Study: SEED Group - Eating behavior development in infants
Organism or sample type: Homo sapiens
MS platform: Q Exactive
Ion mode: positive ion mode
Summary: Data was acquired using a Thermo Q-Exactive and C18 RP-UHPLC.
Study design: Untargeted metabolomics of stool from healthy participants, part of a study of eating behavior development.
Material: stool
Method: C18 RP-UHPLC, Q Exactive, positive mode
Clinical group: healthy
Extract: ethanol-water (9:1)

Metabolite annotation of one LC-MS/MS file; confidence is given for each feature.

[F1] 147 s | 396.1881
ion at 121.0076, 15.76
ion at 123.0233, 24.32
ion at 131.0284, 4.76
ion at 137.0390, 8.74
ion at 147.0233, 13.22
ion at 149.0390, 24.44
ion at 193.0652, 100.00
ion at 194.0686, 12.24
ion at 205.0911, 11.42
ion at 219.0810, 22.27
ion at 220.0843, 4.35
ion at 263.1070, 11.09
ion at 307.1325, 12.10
No annotation.

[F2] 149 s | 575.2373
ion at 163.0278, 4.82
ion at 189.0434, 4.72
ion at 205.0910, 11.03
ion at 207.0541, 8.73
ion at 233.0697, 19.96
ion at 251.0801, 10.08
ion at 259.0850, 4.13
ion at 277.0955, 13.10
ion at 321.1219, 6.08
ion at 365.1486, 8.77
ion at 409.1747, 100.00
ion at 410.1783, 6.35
No annotation.

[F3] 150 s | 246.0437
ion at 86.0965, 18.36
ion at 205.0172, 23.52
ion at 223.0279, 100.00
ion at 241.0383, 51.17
No annotation.

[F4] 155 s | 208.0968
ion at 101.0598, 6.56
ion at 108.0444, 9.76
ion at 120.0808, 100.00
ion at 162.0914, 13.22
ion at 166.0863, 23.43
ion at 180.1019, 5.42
Assigned ions: 166.0863 C9H12NO2+, 162.0914 C10H12NO+, 120.0808 C8H10N+. Ion C11H14NO3+, likely [M+H]+ of C11H13NO3; structure open. Likely class: Carboxylic acids and derivatives.
Ranked candidates for C11H13NO3 [M+H]+: 0.36 N-acetylphenylalanine, CC(=O)NC(Cc1ccccc1)C(=O)O | 0.64 something else

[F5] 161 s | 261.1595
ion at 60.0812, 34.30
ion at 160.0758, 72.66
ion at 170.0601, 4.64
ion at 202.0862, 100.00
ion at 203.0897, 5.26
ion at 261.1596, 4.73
Fragment formulas: 202.0862 C12H12NO2+, 160.0758 C10H10NO+, 60.0812 C3H10N+. Ion formula C15H21N2O2+; adduct and structure open. Likely class: Carboxylic acids and derivatives.

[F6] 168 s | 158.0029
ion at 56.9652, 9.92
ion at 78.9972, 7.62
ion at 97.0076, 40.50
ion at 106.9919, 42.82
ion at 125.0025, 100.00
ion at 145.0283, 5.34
No confident match or formula.

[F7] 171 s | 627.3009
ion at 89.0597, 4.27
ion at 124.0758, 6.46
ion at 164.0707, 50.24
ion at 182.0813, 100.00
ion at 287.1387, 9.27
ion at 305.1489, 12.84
Unknown.

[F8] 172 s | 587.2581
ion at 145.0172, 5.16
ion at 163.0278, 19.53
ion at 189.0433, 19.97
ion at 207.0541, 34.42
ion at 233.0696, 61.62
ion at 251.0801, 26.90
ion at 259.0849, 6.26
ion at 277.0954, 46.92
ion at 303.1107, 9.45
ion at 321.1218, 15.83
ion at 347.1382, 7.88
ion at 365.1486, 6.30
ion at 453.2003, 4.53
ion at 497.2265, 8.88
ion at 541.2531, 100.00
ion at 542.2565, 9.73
No confident match or formula.

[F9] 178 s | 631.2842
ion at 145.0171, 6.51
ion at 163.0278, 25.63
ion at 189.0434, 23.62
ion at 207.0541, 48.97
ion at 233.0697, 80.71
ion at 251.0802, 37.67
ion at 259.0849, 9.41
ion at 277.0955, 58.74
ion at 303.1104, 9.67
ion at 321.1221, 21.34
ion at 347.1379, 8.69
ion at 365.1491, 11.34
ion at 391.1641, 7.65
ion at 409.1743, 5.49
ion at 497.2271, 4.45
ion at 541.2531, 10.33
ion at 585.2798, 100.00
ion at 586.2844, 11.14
No annotation.

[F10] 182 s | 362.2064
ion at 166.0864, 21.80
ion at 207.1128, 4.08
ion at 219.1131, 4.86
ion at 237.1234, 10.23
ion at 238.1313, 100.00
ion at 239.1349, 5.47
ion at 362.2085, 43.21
Ion formula C19H28N3O4+; adduct and structure open. Another ion of the same compound would help confirm this.

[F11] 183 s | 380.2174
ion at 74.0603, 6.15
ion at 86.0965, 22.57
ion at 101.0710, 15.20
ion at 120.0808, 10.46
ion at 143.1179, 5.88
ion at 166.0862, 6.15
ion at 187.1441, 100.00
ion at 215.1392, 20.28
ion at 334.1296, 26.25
Assigned ions: 215.1392 C10H19N2O3+, 187.1441 C9H19N2O2+, 101.0710 C4H9N2O+, 86.0965 C5H12N+. Ion C19H30N3O5+, likely [M+H]+ of C19H29N3O5; structure open. Likely class: Polypeptides.
Ranked candidates for C19H29N3O5 [M+H]+: 0.44 Thr-Ile-Phe, CCC(C)C(NC(=O)C(N)C(C)O)C(=O)NC(Cc1ccccc1)C(=O)O | 0.07 Thr-Leu-Phe, CC(C)CC(NC(=O)C(N)C(C)O)C(=O)NC(Cc1ccccc1)C(=O)O | 0.49 something else

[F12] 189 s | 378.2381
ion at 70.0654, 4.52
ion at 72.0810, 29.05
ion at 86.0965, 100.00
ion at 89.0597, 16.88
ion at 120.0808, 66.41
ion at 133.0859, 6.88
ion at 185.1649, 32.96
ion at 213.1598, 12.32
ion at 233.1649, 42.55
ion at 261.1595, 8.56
Peaks explained: 233.1649 C14H21N2O+, 185.1649 C10H21N2O+, 120.0808 C8H10N+, 86.0965 C5H12N+. Ion C20H32N3O4+, likely [M+H]+ of C20H31N3O4; structure open.
Ranked candidates for C20H31N3O4 [M+H]+: 0.23 Ile-Phe-Val, CCC(C)C(N)C(=O)NC(Cc1ccccc1)C(=O)NC(C(=O)O)C(C)C | 0.05 Leu-Phe-Val, CC(C)CC(N)C(=O)NC(Cc1ccccc1)C(=O)NC(C(=O)O)C(C)C | 0.04 Leu-Val-Phe, CC(C)CC(N)C(=O)NC(C(=O)NC(Cc1ccccc1)C(=O)O)C(C)C | 0.68 something else

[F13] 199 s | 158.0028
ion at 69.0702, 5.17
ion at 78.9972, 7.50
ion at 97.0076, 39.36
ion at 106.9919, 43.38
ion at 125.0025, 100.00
Not annotated.

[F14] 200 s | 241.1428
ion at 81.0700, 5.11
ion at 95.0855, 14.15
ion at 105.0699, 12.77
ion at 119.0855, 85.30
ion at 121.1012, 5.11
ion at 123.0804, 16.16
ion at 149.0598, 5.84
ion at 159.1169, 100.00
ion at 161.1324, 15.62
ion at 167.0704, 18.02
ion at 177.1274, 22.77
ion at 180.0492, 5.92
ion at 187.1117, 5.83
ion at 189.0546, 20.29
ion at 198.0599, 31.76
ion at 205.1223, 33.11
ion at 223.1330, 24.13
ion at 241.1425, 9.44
Fragments: 223.1330 C13H19O3+, 205.1223 C13H17O2+, 177.1274 C12H17O+, 167.0704 C9H11O3+, 159.1169 C12H15+, 119.0855 C9H11+. Ion C13H21O4+, likely [M+H]+ of C13H20O4; structure open.

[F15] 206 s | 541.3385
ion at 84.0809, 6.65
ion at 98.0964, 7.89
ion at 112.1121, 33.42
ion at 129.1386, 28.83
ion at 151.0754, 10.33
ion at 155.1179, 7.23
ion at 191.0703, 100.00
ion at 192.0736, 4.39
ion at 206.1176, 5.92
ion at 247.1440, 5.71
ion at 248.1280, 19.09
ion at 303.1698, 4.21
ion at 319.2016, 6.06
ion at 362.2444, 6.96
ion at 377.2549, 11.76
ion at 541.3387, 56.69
Fragment formulas: 191.0703 C11H11O3+, 112.1121 C7H14N+. Ion C30H45N4O5+, likely [M+H]+ of C30H44N4O5; structure open.

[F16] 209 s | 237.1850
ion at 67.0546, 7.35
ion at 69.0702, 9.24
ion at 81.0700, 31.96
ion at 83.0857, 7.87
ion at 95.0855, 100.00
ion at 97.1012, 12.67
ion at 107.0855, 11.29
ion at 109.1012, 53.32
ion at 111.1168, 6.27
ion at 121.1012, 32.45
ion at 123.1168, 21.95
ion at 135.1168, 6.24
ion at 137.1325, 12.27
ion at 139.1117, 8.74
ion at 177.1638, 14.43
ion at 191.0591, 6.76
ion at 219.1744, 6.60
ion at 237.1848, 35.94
Assigned ions: 121.1012 C9H13+, 109.1012 C8H13+, 95.0855 C7H11+, 81.0700 C6H9+. Ion C15H25O2+, likely [M+H]+ of C15H24O2; structure open.

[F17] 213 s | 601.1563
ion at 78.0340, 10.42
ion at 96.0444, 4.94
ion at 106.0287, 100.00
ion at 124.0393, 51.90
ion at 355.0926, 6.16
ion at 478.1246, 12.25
Fragments: 478.1246 C24H20N3O8+, 124.0393 C6H6NO2+, 106.0287 C6H4NO+, 78.0340 C5H4N+. C30H24N4O10, [M+H]+: Nicofuranose or an isomer (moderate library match). O=C(OCC1OC(O)(COC(=O)c2cccnc2)C(OC(=O)c2cccnc2)C1OC(=O)c1cccnc1)c1cccnc1

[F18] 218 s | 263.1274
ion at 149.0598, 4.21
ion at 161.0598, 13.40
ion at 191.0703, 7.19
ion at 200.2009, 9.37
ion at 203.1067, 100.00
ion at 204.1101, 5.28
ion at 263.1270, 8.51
Fragments: 203.1067 C13H15O2+, 161.0598 C10H9O2+. Ion formula C15H19O4+; adduct and structure open.

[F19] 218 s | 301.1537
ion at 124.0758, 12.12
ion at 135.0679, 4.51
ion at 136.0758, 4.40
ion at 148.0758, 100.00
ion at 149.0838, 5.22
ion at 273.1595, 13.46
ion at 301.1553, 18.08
Fragments: 273.1595 C16H21N2O2+, 148.0758 C9H10NO+. Ion formula C17H21N2O3+; adduct and structure open.

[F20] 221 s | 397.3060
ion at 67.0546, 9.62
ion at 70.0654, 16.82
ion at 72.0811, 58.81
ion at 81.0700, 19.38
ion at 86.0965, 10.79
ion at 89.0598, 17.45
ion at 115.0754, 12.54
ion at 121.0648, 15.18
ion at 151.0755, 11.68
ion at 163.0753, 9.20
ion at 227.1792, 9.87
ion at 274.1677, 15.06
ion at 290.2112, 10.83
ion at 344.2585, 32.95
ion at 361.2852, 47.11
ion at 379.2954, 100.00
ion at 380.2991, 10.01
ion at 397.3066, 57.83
Assigned ions: 379.2954 C22H39N2O3+, 361.2852 C22H37N2O2+, 344.2585 C22H34NO2+, 72.0811 C4H10N+. Ion C22H41N2O4+, likely [M+H]+ of C22H40N2O4; structure open.
